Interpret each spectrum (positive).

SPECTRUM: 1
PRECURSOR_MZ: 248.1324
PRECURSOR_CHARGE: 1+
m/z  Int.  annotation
159.086  100.0  C8H15OS+ (loss of C3H7NO2)
109.101  15.8  C8H13+
89.007  11.9
160.086  8.6
161.087  6.5
197.011  5.1
ID: The ion is C11H22NO3S+. Likely class: Carboxylic acids and derivatives. RT = 3.3 min

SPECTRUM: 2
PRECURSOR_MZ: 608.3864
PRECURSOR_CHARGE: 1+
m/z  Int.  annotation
133.086  100.0  C6H13O3+
89.061  59.5  C4H9O2+
177.113  52.4  C8H17O4+
591.355  20.5
221.137  13.5
608.383  9.0  C26H58NO14+ (precursor)
593.367  8.1
86.096  7.3
110.071  7.3
131.070  7.2
592.364  6.9
134.089  6.7
84.082  6.2
ID: The ion is C26H58NO14+. Likely class: Organooxygen compounds. RT = 3.4 min

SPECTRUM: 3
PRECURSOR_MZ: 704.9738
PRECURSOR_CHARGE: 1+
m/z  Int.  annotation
129.103  100.0  C6H13N2O+
260.108  44.6
136.077  32.2
187.146  32.1  C9H19N2O2+
644.011  28.6
84.081  23.9  C5H10N+
86.097  22.8  C5H12N+
120.083  21.9  C5H11FNO+
102.055  18.4  C4H8NO2+
149.075  18.0
604.395  15.9
201.124  15.8  C9H17N2O3+
669.401  15.5
70.066  14.8  C4H8N+
84.045  13.9  C4H6NO+
668.908  12.7
186.123  12.7
373.190  12.7
197.130  12.0
104.055  11.5
453.812  11.5  C5BrF2KNO14+
215.139  10.8
ID: Best formula C18H21BrF2N4O16 as [M+K]+; not identified further. RT = 4.0 min

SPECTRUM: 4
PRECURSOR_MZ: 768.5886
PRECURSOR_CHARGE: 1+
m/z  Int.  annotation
184.075  100.0  C5H15NO4P+
625.519  15.4  C34H74O7P+
768.589  11.5  C44H83NO7P+ (precursor)
626.522  6.1
766.500  6.0
185.078  5.1
767.011  5.0
709.515  4.1
146.983  3.3
765.476  2.9
86.098  2.6
710.515  2.5
ID: [M+H]+ of PC O-36:4, C44H82NO7P. RT = 8.1 min

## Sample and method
Organism or sample type: Mus musculus
Acquired on: impact
Preparation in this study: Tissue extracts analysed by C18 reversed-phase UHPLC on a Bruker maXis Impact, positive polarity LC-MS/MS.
This injection: material: uterus; treatment: Trichomonas colonization; method: C18 RP-UHPLC positive maXis Impact
Tags: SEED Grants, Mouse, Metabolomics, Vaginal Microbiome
